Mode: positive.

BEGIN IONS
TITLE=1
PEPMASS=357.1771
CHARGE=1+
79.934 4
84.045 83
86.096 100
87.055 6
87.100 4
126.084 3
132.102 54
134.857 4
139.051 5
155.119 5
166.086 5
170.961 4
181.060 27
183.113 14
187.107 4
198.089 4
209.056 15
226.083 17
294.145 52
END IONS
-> Fragment formulas: 132.102 C6H14NO2+, 86.096 C5H12N+, 84.045 C4H6NO+. Likely formula C15H24N4O6 ([M+H]+, ion C15H25N4O6+). Estimated probability 0.99. Retention 1.9 min.

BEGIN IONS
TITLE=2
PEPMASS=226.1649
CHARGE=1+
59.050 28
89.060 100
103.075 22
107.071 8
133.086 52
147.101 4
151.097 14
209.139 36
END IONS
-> Likely formula C9H20O5 ([M+NH4]+, ion C9H24NO5+). Estimated probability 1.00. Retention 0.8 min.
Possible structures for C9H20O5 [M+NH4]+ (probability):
- 45% COCCOCCOCCOCCO
- 5% 3-[2-[2-(2-hydroxyethoxy)ethoxy]ethoxy]propan-1-ol, OCCCOCCOCCOCCO (in silico)
- 3% 1-[2-[2-(2-hydroxyethoxy)ethoxy]ethoxy]propan-2-ol, CC(O)COCCOCCOCCO (in silico)
- 47% something else

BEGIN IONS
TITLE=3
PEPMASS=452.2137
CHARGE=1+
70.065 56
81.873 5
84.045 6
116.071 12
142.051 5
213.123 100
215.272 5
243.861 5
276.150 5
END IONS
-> Likely formula C20H29N5O7 ([M+H]+, ion C20H30N5O7+). Estimated probability 0.96. Retention 1.0 min.
Possible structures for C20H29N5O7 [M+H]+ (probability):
- 21% NC(=O)CCC(NC(=O)C1CCC(=O)N1)C(=O)N1CCCC1C(=O)N1CCCC1C(=O)O (in silico)
- 79% something else

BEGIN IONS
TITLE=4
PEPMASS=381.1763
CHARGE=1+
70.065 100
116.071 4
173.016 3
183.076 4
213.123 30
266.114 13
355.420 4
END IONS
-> Fragment formulas: 266.114 C12H16N3O4+, 213.123 C10H17N2O3+, 183.076 C8H11N2O3+, 70.065 C4H8N+. Likely formula C17H24N4O6 ([M+H]+, ion C17H25N4O6+). Likely class: Polypeptides. Estimated probability 0.98. Retention 0.8 min.
Possible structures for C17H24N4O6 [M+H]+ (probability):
- 20% O=C1CCC(C(=O)NCC(=O)N2CCCC2C(=O)N2CCCC2C(=O)O)N1 (in silico)
- 80% something else

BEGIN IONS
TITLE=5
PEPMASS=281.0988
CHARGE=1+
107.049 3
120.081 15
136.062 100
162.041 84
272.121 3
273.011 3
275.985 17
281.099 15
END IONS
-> Main product ions: 162.041 C6H4N5O+, 136.062 C5H6N5+. Likely formula C10H12N6O4 ([M+H]+, ion C10H13N6O4+). Estimated probability 0.98. Retention 0.9 min.
Possible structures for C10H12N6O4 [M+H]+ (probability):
- 54% 3-hydroxy-2-(7H-purin-6-ylcarbamoylamino)butanoic acid, CC(O)C(NC(=O)Nc1ncnc2nc[nH]c12)C(=O)O
- 46% something else

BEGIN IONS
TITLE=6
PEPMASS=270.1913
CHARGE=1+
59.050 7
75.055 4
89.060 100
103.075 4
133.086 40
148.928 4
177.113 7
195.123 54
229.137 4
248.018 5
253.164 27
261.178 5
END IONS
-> Fragments: 195.123 C8H19O5+, 89.060 C4H9O2+. Likely formula C11H24O6 ([M+NH4]+, ion C11H28NO6+). Estimated probability 0.98. Retention 1.4 min.
Possible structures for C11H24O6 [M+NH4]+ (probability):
- 10% CC(CO)OCCOCCOCCOCCO (in silico)
- 10% CC(O)COCCOCCOCCOCCO
- 7% 2,5,8,11,14-Pentaoxahexadecan-16-ol, COCCOCCOCCOCCOCCO
- 73% something else

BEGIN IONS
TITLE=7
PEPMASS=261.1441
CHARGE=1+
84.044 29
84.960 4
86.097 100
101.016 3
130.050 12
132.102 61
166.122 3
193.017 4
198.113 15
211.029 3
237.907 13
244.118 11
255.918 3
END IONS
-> Neutral losses: H3N (ammonia) to 244.118, C5H7NO3 (pyroglutamic acid) to 132.102. Marker ions: 86.097 leucine/isoleucine immonium. Neutral formula C11H20N2O5 ([M+H]+); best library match gamma-Glutamylleucine, SMILES CC(C)CC(NC(=O)CCC(N)C(=O)O)C(=O)O. A positional isomer or stereoisomer could give the same spectrum. Retention 0.9 min.

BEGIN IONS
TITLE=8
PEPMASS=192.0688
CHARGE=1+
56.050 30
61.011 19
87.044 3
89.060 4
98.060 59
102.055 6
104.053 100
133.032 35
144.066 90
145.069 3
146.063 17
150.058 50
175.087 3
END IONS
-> Neutral formula C7H13NO3S ([M+H]+); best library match N-acetyl-dl-methionine, SMILES CSCCC(N=C(C)O)C(=O)O. Ambiguous: CCCC(=O)NC(CS)C(=O)O fits too. Retention 0.8 min.

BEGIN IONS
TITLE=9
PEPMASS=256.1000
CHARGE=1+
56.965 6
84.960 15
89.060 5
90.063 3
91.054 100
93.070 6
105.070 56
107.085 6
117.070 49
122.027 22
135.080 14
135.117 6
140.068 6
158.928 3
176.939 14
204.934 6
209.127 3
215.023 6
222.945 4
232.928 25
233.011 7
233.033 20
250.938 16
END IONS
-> Fragments: 117.070 C9H9+, 105.070 C8H9+, 91.054 C7H7+. Likely formula C12H17NO3S ([M+H]+, ion C12H18NO3S+). Estimated probability 0.90. Retention 1.7 min.
Possible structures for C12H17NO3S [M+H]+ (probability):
- 16% NC(CSC(CCO)c1ccccc1)C(=O)O (in silico)
- 84% something else

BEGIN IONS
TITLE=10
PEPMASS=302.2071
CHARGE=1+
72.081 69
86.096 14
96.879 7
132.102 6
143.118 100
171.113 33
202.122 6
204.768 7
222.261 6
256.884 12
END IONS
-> Fragments: 171.113 C8H15N2O2+, 143.118 C7H15N2O+, 86.096 C5H12N+, 72.081 C4H10N+. Likely formula C14H27N3O4 ([M+H]+, ion C14H28N3O4+). Estimated probability 0.97. Retention 2.0 min.
Possible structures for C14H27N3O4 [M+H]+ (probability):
- 17% Ala-Val-Ile, CCC(C)C(NC(=O)C(NC(=O)C(C)N)C(C)C)C(=O)O
- 12% Ala-Val-Leu, CC(C)CC(NC(=O)C(NC(=O)C(C)N)C(C)C)C(=O)O
- 71% something else

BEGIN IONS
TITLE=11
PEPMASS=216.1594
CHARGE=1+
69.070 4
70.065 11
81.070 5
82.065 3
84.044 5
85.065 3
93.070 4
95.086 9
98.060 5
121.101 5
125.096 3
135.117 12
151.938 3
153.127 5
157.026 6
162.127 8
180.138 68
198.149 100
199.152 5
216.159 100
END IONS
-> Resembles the [M+H]+ spectrum of swainsonine (OC1CN2CCCC(O)C2C1O, m/z 174.1125); the precursor differs by +C3H6. (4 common, 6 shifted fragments) So [M+H]+ of C11H21NO3. The link is tentative. Retention 2.0 min.

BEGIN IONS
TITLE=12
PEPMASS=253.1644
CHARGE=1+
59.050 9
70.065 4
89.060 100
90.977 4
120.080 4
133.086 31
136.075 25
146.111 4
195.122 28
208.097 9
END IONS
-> Peaks explained: 195.122 C8H19O5+, 133.086 C6H13O3+, 89.060 C4H9O2+, 59.050 C3H7O+. Likely formula C11H24O6 ([M+H]+, ion C11H25O6+). Estimated probability 0.99. Retention 1.4 min.
Possible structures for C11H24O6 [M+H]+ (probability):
- 12% CC(CO)OCCOCCOCCOCCO (in silico)
- 88% something else

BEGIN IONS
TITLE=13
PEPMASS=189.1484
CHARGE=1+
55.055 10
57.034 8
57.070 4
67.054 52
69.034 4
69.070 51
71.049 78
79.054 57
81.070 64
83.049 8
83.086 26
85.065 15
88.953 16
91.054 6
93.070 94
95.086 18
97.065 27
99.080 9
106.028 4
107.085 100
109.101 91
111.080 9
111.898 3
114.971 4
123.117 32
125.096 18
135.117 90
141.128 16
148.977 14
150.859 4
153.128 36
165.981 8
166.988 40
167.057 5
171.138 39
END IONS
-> Main product ions: 135.117 C10H15+, 109.101 C8H13+, 107.085 C8H11+, 93.070 C7H9+. Likely formula C10H20O3 ([M+H]+, ion C10H21O3+). Estimated probability 0.96. Retention 2.0 min.

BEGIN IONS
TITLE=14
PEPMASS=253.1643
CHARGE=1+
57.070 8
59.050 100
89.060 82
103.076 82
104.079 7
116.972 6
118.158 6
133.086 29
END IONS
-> Fragments: 103.076 C5H11O2+, 89.060 C4H9O2+, 59.050 C3H7O+. [M+H]+ of C11H24O6: 2,5,8,11,14-Pentaoxahexadecan-16-ol, COCCOCCOCCOCCOCCO. Likely class: Organooxygen compounds. Estimated probability 0.92. Retention 1.9 min.
Possible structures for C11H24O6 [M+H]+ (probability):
- 92% 2,5,8,11,14-Pentaoxahexadecan-16-ol, COCCOCCOCCOCCOCCO
- 8% something else

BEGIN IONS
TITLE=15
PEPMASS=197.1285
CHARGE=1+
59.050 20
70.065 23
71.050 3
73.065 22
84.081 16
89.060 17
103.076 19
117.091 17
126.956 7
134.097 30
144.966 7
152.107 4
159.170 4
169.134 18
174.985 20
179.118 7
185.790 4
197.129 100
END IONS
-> The ion is C10H17N2O2+. Estimated probability 1.00. Retention 1.2 min.

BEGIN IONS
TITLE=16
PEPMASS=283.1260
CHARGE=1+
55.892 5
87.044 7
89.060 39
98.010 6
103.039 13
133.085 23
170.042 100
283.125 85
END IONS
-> Likely formula C11H20N2O5 ([M+Na]+, ion C11H20N2NaO5+). Estimated probability 0.96. Retention 1.8 min.
Possible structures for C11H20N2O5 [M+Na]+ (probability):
- 7% Isoleucylglutamate, CCC(C)C(N)C(=O)NC(CCC(=O)O)C(=O)O
- 5% Leu-Glu, CC(C)CC(N)C(=O)NC(CCC(=O)O)C(=O)O
- 88% something else

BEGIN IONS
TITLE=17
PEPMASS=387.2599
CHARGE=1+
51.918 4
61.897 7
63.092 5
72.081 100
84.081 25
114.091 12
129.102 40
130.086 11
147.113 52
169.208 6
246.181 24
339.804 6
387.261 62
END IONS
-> Fragments: 147.113 C6H15N2O2+, 129.102 C6H13N2O+, 72.081 C4H10N+. Likely formula C18H34N4O5 ([M+H]+, ion C18H35N4O5+). Likely class: Polypeptides. Estimated probability 1.00. Retention 0.9 min.
Possible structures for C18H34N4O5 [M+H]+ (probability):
- 20% CC(=O)NC(C(=O)NC(C(=O)NC(CCCCN)C(=O)O)C(C)C)C(C)C (in silico)
- 80% something else

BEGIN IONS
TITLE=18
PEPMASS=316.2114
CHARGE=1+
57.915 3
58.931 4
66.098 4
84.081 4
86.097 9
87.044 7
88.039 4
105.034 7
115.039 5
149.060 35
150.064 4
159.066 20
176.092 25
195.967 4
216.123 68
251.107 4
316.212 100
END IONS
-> Main product ions: 216.123 C10H18NO4+, 149.060 C9H9O2+. The ion is C16H30NO5+. Estimated probability 0.99. Retention 1.1 min.
Possible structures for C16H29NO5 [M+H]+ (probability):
- 21% COC(=O)CCC(=O)OCCN1C(C)(C)CC(O)CC1(C)C
- 6% CC1(C)CC(O)CC(C)(C)N1CCOC(=O)CCCC(=O)O (in silico)
- 5% C=C(CC(=O)OC)OOCCN1C(C)(C)CC(O)CC1(C)C
- 4% COC(=O)CCC(=O)OCCN1C(C)(C)CCC(O)C1(C)C
- 64% something else

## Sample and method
Species: Homo sapiens
Instrument: Q Exactive
Preparation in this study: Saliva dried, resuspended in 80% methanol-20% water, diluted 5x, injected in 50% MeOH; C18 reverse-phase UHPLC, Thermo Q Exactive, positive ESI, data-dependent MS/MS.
Material: saliva
Time: 10:00 h
Extract: 80% methanol
Title: SEED - Saliva Dataset
Repository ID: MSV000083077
